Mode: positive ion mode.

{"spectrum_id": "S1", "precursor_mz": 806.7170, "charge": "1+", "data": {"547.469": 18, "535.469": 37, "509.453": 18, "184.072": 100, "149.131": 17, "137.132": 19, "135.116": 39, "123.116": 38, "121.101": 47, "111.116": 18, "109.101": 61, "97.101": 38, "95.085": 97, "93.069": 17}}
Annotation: triacylglycerol; TG 47:2; C50H92O6; [M+NH4]+. Sum composition; the individual chains are not resolved. Eluted at 68.6 min.
Annotated peaks: 93.069 = C7H9+; 95.085 = C7H11+; 97.101 = C7H13+; 109.101 = C8H13+; 111.116 = C8H15+; 121.101 = C9H13+; 123.116 = C9H15+; 135.116 = C10H15+; 137.132 = C10H17+; 149.131 = C11H17+; 509.453 = C32H61O4+; 535.469 = C34H63O4+; 547.469 = C35H63O4+

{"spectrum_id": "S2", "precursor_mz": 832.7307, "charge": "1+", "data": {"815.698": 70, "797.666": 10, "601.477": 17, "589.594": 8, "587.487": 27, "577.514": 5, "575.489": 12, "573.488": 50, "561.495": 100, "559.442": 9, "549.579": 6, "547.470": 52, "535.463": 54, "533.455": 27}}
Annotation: The ion is C52H98NO6+. Class: Glycerolipids. Eluted at 68.8 min.
Annotated peaks: 533.455 = C34H61O4+; 547.470 = C35H63O4+; 575.489 = C36H65NO4+•; 577.514 = C37H69O4+; 587.487 = C37H65NO4+•

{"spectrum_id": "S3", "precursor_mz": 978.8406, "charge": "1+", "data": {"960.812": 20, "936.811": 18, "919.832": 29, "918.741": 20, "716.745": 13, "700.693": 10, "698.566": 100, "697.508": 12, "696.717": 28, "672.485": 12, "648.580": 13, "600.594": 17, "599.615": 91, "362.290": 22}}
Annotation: The ion is C63H112NO6+. Class: Glycerolipids. Eluted at 68.8 min.
Annotated peaks: 648.580 = C45H76O2+•; 696.717 = C45H94NO3+; 698.566 = C44H76NO5+; 700.693 = C47H90NO2+; 919.832 = C61H109NO4+•; 936.811 = C61H108O6+•; 960.812 = C63H108O6+•

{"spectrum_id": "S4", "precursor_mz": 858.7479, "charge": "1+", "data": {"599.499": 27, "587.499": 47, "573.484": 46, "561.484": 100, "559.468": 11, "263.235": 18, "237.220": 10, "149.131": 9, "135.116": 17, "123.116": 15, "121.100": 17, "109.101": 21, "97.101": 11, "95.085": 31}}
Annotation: Lipid: TG 51:4 (C54H96O6, [M+NH4]+). Eluted at 68.9 min.
Annotated peaks: 95.085 = C7H11+; 97.101 = C7H13+; 109.101 = C8H13+; 121.100 = C9H13+; 123.116 = C9H15+; 135.116 = C10H15+; 149.131 = C11H17+; 237.220 = C16H29O+; 263.235 = C18H31O+; 559.468 = C36H63O4+; 561.484 = C36H65O4+; 573.484 = C37H65O4+; 587.499 = C38H67O4+; 599.499 = C39H67O4+

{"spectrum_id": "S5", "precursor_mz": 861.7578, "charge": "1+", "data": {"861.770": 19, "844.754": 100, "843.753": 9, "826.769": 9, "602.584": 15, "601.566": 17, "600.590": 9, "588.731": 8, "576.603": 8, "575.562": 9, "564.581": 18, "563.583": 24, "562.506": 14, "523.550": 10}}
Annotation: The ion is C53H101N2O6+. This ion alone may not settle the call. Eluted at 69.0 min.
Annotated peaks: 562.506 = C35H66N2O3+•; 563.583 = C37H75N2O+; 576.603 = C39H78NO+; 600.590 = C37H78NO4+; 601.566 = C39H73N2O2+; 602.584 = C40H76NO2+; 843.753 = C53H99N2O5+ (H2O lost); 844.754 = C53H100N2O5+•; 861.770 = C53H101N2O6+ (precursor)

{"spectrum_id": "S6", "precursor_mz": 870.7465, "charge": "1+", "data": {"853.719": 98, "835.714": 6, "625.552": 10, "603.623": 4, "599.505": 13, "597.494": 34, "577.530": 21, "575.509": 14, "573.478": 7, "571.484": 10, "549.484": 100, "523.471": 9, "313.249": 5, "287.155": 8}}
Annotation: The ion is C55H100NO6+. Class: Glycerolipids. Eluted at 69.1 min.
Annotated peaks: 523.471 = C33H63O4+; 549.484 = C35H65O4+; 577.530 = C41H69O+; 625.552 = C42H73O3+; 835.714 = C55H95O5+ (H2O + NH3 lost)

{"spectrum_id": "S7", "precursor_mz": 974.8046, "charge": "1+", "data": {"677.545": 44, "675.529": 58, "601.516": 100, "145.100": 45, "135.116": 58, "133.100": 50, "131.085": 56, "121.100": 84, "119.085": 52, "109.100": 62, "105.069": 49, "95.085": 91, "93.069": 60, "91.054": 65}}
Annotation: triacylglycerol; TG 60:9; C63H104O6; [M+NH4]+. Eluted at 69.6 min.
Annotated peaks: 91.054 = C7H7+; 93.069 = C7H9+; 95.085 = C7H11+; 105.069 = C8H9+; 109.100 = C8H13+; 119.085 = C9H11+; 121.100 = C9H13+; 131.085 = C10H11+; 133.100 = C10H13+; 135.116 = C10H15+; 145.100 = C11H13+; 601.516 = C39H69O4+; 675.529 = C45H71O4+; 677.545 = C45H73O4+

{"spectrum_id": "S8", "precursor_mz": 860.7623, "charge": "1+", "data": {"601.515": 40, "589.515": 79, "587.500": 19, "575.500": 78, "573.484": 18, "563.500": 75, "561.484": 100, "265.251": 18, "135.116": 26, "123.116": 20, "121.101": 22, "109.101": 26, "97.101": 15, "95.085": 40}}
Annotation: [M+NH4]+ of TG 51:3, C54H98O6 (rule-based lipid annotation). Eluted at 69.6 min.
Annotated peaks: 95.085 = C7H11+; 97.101 = C7H13+; 109.101 = C8H13+; 121.101 = C9H13+; 123.116 = C9H15+; 135.116 = C10H15+; 265.251 = C18H33O+; 561.484 = C36H65O4+; 563.500 = C36H67O4+; 573.484 = C37H65O4+; 575.500 = C37H67O4+; 587.500 = C38H67O4+; 589.515 = C38H69O4+; 601.515 = C39H69O4+

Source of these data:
Source: Mus musculus
Study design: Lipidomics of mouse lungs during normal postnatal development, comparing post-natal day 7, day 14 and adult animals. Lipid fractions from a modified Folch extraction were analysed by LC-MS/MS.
Material: lung
Method: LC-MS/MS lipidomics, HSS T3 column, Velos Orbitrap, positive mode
Strain: C57BL/6J
Study: Lipidomics reveals dramatic lipid compositional changes in the maturing postnatal lung
Keywords: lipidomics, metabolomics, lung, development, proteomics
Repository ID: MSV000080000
